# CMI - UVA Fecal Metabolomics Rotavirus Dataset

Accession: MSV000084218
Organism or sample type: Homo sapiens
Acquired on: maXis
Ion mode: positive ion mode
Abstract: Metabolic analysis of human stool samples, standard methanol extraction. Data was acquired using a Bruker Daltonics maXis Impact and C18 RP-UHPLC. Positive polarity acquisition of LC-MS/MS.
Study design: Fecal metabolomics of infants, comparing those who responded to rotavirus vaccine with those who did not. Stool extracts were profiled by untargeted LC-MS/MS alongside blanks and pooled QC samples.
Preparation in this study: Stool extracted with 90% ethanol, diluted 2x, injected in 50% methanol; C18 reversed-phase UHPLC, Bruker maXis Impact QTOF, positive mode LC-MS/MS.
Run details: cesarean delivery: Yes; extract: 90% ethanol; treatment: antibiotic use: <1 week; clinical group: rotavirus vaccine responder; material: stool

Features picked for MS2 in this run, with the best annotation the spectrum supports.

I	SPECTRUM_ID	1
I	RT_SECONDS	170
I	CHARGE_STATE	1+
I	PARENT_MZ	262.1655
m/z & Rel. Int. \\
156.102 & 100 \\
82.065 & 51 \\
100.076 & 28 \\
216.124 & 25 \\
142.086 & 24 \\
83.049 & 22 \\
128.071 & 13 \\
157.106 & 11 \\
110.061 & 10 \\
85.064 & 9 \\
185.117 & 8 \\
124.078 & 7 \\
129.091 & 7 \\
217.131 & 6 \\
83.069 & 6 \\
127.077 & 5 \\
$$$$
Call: Likely formula C12H23NO5 ([M+H]+, ion C12H24NO5+). Likely class: Carboxylic acids and derivatives.

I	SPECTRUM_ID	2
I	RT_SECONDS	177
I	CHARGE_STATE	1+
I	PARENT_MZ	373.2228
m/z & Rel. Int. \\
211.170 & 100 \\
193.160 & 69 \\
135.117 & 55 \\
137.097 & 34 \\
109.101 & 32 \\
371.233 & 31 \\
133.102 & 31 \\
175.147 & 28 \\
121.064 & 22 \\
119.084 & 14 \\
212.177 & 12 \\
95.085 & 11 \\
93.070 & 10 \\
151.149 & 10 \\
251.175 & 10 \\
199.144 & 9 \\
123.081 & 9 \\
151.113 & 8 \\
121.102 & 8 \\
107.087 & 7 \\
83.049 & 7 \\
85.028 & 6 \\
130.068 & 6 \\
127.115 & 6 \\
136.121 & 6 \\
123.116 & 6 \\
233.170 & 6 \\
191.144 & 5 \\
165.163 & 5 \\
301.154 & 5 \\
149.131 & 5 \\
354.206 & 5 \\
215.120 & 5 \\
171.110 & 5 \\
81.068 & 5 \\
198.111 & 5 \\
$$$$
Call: Level 3: C19H32O7 | [M+H]+ | CC1=C(CCC(C)OC2OC(CO)C(O)C(O)C2O)C(C)(C)CC(=O)C1 or isomer Ambiguous: 3,5,5-Trimethyl-4-[3-(beta-D-glucopyranosyloxy)butyl]-2-cyclohexene-1-one (CC1=CC(=O)CC(C)(C)C1CCC(C)OC1OC(CO)C(O)C(O)C1O) fits too.

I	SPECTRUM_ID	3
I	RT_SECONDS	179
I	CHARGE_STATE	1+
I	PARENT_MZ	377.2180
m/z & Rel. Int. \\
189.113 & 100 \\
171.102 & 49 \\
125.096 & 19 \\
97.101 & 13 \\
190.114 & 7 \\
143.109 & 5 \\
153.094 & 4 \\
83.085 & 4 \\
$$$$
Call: Ion formula C18H33O8+; adduct and structure open. Likely class: Fatty Acyls.

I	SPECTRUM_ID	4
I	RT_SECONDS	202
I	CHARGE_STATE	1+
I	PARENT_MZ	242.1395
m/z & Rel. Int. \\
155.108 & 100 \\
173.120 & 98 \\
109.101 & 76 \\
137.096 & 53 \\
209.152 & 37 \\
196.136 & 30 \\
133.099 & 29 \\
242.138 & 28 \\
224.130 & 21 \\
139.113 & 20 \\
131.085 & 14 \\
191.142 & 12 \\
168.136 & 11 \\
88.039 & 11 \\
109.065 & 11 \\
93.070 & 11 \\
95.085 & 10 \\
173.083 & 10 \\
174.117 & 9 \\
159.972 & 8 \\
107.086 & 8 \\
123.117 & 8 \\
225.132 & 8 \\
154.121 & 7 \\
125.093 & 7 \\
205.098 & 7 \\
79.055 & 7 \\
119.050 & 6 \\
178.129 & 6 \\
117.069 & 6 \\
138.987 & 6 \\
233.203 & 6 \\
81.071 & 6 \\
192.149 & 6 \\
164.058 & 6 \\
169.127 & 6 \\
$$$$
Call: Fragment formulas: 155.108 C9H15O2+, 137.096 C9H13O+, 109.101 C8H13+. Ion formula C12H20NO4+; adduct and structure open.

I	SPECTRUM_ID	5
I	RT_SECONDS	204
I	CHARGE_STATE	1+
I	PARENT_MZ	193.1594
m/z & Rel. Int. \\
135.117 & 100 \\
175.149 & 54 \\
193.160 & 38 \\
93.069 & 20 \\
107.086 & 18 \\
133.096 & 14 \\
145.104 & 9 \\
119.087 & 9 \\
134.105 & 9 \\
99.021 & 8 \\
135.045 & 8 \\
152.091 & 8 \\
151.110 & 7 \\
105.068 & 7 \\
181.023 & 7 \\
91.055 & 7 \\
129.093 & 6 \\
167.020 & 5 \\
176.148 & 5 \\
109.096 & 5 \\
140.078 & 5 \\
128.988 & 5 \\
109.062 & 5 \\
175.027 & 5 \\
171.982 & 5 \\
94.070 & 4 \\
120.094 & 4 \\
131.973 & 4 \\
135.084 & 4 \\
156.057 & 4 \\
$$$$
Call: Ion formula C13H21O+; adduct and structure open.
Ranked candidates for C13H20O [M+H]+: beta-ionone, CC(=O)C=CC1=C(C)CCCC1(C)C (0.21); Ionone, CC(=O)C=CC1C(C)=CCCC1(C)C (0.13); pseudoionone, CC(=O)C=CC=C(C)CCC=C(C)C (0.09); other (0.57)

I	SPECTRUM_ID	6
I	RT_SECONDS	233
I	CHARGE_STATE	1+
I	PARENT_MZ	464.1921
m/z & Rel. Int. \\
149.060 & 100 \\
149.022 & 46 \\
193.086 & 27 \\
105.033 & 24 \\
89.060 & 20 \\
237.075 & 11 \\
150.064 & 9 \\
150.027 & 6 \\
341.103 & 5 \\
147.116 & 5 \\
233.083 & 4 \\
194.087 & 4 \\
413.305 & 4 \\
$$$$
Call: Likely formula C23H26O9 ([M+NH4]+, ion C23H30NO9+). Likely class: Benzene and substituted derivatives.
Ranked candidates for C23H26O9 [M+NH4]+: O=C(OCCOCCOC(=O)c1ccccc1C(=O)OCCOCCO)c1ccccc1 (in silico) (0.23); other (0.77)

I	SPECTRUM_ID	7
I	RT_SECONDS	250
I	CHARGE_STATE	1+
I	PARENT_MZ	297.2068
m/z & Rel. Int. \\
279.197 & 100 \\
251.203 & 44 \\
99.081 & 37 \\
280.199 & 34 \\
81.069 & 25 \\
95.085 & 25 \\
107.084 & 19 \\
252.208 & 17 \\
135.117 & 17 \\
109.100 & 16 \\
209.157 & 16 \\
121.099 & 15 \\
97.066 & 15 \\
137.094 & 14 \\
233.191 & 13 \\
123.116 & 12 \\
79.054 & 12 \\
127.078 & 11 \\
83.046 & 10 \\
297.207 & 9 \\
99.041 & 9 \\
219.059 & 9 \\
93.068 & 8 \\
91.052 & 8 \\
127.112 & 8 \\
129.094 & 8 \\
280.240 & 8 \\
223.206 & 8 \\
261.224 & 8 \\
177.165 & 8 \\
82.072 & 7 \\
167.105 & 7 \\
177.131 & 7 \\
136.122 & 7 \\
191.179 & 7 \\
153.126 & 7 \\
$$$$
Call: Fragments: 279.197 C17H27O3+, 99.081 C6H11O+, 95.085 C7H11+, 81.069 C6H9+. Ion formula C17H29O4+; adduct and structure open.

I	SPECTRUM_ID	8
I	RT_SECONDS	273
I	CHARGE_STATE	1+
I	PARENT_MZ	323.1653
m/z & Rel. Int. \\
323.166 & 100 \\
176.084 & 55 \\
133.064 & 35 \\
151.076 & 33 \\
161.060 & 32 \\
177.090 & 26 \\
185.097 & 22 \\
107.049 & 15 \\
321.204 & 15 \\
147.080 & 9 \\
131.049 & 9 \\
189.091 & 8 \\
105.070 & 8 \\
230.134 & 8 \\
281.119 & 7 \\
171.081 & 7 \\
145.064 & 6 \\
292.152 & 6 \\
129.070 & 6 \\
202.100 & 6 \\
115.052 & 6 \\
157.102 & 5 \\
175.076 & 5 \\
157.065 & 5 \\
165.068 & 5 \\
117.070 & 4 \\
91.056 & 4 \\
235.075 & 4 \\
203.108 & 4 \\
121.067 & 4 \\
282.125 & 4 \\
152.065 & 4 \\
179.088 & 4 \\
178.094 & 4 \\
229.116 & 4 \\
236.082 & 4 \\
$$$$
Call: Ion formula C21H23O3+; adduct and structure open.

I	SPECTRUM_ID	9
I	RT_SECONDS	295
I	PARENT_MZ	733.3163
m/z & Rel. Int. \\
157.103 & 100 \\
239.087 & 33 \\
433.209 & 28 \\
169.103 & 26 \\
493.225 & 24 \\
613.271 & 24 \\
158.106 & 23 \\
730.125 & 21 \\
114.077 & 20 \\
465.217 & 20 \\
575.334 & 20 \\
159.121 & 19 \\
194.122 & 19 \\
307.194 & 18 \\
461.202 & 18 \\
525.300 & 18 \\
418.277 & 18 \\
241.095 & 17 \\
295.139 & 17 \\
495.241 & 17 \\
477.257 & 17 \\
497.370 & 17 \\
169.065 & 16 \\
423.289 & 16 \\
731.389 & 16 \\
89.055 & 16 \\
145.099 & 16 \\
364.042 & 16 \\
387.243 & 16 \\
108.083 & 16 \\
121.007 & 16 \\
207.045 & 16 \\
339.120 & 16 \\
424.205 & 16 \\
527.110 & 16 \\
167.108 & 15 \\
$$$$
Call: No annotation.

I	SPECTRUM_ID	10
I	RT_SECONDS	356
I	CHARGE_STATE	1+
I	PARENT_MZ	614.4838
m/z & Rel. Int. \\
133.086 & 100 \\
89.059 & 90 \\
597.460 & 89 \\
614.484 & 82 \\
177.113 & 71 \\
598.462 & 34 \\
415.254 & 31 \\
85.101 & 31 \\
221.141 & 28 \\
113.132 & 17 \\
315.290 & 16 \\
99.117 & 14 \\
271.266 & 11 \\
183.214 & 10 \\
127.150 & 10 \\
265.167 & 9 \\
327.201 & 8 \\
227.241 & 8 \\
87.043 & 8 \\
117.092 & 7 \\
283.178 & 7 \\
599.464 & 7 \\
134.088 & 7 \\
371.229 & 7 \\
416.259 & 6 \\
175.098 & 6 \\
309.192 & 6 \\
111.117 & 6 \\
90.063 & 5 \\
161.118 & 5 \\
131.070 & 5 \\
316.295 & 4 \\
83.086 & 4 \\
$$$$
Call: Ion formula C31H68NO10+; adduct and structure open. Likely class: Organooxygen compounds.

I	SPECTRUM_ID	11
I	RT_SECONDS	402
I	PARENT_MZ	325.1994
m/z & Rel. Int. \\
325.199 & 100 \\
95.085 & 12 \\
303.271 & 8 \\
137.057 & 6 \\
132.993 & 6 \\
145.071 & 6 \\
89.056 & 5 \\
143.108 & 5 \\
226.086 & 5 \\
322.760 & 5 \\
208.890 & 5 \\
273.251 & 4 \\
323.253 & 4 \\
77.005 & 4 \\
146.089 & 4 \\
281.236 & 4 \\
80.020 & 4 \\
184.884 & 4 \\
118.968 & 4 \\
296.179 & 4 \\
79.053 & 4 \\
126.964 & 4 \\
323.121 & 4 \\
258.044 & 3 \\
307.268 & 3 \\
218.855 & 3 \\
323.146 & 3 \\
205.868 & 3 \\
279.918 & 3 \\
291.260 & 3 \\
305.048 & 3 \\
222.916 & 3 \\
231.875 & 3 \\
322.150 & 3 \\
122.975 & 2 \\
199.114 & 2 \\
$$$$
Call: No confident match or formula.

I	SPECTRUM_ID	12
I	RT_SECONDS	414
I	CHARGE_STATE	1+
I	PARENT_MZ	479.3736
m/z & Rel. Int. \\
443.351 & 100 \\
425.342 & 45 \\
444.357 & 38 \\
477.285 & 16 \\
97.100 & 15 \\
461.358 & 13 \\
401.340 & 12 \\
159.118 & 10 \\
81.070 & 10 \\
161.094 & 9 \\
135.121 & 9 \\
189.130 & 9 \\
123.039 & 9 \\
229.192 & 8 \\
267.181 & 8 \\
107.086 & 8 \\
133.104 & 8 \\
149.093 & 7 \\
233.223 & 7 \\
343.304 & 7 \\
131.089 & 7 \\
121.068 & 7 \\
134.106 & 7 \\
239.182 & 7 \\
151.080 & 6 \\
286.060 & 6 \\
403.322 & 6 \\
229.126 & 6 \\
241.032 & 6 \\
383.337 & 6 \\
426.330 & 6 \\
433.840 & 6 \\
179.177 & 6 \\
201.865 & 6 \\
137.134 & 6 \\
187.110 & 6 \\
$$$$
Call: Ion formula C29H51O5+; adduct and structure open.

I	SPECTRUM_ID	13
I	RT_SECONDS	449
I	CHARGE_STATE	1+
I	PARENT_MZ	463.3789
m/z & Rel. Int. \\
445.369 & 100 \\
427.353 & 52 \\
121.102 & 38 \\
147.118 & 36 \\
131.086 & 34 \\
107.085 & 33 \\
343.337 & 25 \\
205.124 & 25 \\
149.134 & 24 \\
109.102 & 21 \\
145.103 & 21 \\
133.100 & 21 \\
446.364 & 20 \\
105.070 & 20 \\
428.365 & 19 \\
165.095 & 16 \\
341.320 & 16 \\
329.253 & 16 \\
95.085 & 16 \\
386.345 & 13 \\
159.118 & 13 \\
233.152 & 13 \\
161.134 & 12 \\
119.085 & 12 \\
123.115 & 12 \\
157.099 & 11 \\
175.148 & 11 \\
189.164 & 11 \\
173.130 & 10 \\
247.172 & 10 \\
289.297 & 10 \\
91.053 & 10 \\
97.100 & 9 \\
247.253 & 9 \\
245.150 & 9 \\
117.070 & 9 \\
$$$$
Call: Ion formula C29H51O4+; adduct and structure open.

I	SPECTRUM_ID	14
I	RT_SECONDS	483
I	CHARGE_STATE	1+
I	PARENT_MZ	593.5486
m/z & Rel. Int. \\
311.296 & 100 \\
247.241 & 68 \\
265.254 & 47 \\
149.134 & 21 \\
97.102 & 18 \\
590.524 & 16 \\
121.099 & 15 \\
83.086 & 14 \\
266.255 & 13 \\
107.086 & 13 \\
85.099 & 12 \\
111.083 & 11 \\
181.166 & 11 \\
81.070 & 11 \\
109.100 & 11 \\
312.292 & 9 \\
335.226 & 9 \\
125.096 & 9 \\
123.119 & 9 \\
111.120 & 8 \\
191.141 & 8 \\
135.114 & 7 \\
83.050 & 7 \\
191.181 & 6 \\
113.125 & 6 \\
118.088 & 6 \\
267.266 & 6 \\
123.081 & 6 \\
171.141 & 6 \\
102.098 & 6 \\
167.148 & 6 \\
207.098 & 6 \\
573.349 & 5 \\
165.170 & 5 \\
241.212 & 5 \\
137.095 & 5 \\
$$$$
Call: Assigned ions: 311.296 C20H39O2+, 265.254 C18H33O+, 247.241 C18H31+, 97.102 C7H13+. Ion formula C38H73O4+; adduct and structure open. Likely class: Fatty Acyls.

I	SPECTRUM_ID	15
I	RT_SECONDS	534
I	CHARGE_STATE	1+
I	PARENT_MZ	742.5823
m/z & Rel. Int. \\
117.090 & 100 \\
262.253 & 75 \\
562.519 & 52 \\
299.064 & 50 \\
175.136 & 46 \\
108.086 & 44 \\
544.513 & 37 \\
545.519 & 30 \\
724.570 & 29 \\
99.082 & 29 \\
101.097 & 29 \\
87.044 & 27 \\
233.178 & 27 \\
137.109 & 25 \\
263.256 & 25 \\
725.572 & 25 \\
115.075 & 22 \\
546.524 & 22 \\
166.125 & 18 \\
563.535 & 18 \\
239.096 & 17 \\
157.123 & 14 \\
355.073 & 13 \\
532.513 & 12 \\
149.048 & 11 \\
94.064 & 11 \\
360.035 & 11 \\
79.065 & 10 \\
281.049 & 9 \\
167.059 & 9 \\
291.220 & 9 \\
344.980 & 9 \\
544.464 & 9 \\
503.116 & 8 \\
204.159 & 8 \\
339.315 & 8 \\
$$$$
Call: Peaks explained: 562.519 C36H68NO3+, 262.253 C18H32N+, 117.090 C6H13O2+. Likely formula C42H79NO9 ([M+H]+, ion C42H80NO9+). Likely class: Sphingolipids.
